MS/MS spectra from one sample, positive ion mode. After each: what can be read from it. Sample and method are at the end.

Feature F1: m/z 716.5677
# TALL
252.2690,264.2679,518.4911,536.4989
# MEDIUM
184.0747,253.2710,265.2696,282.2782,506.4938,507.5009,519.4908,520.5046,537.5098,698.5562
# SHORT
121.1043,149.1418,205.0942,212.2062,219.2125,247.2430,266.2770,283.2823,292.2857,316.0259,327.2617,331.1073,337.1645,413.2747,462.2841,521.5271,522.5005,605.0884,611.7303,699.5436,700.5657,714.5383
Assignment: Likely formula C40H77NO9 ([M+H]+, ion C40H78NO9+). Likely class: Sphingolipids. (p = 0.96). It comes off at 12.8 min.
Peak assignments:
  184.0747 C12H10NO+
  252.2690 C17H34N+
  264.2679 C18H34N+
  282.2782 C18H36NO+
  506.4938 C33H64NO2+
  518.4911 C34H64NO2+
  519.4908 C38H63+
  520.5046 C34H66NO2+
  536.4989 C34H66NO3+
  698.5562 C40H76NO8+ (H2O lost)

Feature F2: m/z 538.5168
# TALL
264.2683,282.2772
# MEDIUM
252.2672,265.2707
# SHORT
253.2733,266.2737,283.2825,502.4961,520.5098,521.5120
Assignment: ceramide; Cer 18:1;O2/16:0; C34H67NO3; [M+H]+. It comes off at 13.7 min.
Peak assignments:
  252.2672 C17H34N+
  264.2683 C18H34N+
  282.2772 C18H36NO+

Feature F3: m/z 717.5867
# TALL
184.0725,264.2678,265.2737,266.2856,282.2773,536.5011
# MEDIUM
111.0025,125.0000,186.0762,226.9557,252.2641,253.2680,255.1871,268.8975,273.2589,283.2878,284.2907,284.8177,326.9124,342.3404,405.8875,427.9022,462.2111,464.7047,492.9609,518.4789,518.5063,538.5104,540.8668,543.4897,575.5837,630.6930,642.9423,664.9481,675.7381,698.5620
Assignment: sphingomyelin; SM 35:1;O2; C40H81N2O6P; [M+H]+. It comes off at 13.0 min.
Peak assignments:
  125.0000 C2H6O4P+
  184.0725 C5H15NO4P+
  264.2678 C18H34N+
  282.2773 C18H36NO+
  536.5011 C34H66NO3+
  543.4897 C33H68O3P+
  575.5837 C38H75N2O+

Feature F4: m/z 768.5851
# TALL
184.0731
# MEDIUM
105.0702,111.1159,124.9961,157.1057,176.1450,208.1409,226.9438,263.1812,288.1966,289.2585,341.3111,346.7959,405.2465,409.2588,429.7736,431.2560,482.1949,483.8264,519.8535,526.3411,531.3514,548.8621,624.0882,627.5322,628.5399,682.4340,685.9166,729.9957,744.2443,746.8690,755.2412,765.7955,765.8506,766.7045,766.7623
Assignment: Level 3: PC O-36:4 | C44H82NO7P | [M+H]+. It comes off at 13.7 min.
Peak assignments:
  105.0702 C8H9+
  111.1159 C8H15+
  184.0731 C5H15NO4P+
  431.2560 C22H40O6P+
  627.5322 C41H71O4+
  628.5399 C37H75NO4P+

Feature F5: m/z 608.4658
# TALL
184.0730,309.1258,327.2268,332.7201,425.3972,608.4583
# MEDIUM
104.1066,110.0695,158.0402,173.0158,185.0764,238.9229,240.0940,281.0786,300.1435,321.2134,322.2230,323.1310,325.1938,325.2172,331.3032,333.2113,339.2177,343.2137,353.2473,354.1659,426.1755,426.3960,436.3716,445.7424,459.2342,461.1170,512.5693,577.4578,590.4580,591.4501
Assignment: lysophosphatidylcholine; LPC 24:0; C32H66NO7P; [M+H]+. It comes off at 11.8 min.
Peak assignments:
  104.1066 C5H14NO+
  184.0730 C5H15NO4P+
  327.2268 C15H36O5P+
  354.1659 C14H29NO7P+
  425.3972 C27H53O3+
  608.4583 C32H67NO7P+ precursor

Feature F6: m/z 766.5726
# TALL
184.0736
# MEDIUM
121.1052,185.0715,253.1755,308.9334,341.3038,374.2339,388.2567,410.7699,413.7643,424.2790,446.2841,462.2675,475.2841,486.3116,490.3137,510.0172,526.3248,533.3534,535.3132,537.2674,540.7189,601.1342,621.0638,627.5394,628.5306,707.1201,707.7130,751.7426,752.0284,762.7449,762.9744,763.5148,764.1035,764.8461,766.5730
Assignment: ether phosphatidylcholine; PC O-36:5; C44H80NO7P; [M+H]+. Sum composition; the individual chains are not resolved. It comes off at 13.6 min.
Peak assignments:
  184.0736 C5H15NO4P+
  341.3038 C21H41O3+
  424.2790 C20H43NO6P+
  526.3248 C28H49NO6P+
  766.5730 C44H81NO7P+ precursor

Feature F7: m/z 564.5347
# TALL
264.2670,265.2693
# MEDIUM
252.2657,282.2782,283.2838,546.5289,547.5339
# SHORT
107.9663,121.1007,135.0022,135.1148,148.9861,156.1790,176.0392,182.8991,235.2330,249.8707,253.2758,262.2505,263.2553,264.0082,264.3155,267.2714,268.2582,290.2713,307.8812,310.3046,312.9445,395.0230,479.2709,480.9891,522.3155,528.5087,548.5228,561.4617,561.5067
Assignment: Lipid: Cer 18:1;O2/18:1 (C36H69NO3, [M+H]+). It comes off at 13.9 min.
Peak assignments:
  262.2505 C18H32N+
  264.2670 C18H34N+
  282.2782 C18H36NO+
  528.5087 C36H66NO+ (2 H2O lost)

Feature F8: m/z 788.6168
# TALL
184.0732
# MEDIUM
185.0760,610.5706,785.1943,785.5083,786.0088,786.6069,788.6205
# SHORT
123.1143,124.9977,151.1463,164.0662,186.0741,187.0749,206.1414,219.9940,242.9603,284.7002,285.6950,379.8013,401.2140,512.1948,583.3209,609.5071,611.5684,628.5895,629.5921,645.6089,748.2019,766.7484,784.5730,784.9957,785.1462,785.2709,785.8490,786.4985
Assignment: Lipid: PC 36:1 (C44H86NO8P, [M+H]+). It comes off at 13.4 min.
Peak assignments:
  184.0732 C5H15NO4P+
  610.5706 C38H76NO4+
  788.6205 C44H87NO8P+ precursor

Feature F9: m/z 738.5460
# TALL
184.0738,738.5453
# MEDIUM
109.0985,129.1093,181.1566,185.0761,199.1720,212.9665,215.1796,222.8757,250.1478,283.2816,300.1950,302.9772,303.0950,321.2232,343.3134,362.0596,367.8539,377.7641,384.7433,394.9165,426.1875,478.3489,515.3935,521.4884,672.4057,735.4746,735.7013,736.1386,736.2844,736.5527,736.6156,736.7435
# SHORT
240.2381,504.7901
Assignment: ether phosphatidylcholine; PC O-34:5; C42H76NO7P; [M+H]+. It comes off at 12.8 min.
Peak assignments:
  215.1796 C16H23+
  300.1950 C19H26NO2+
  521.4884 C34H65O3+
  738.5453 C42H77NO7P+ precursor

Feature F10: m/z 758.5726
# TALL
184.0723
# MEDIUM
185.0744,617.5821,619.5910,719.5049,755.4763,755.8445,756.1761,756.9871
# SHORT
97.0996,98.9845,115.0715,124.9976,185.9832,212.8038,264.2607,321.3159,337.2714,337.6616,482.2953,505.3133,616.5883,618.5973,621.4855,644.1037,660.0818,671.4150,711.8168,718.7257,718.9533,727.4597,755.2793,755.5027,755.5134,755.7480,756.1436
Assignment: phosphatidylcholine; PC 34:2; C42H80NO8P; [M+H]+. It comes off at 13.6 min.
Peak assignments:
  184.0723 C5H15NO4P+
  617.5821 C41H77O3+

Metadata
Source: Mus musculus
Acquired on: maXis
Preparation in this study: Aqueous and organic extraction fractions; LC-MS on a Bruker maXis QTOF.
Sample: extract: aqueous
Data set: Mouse dataset
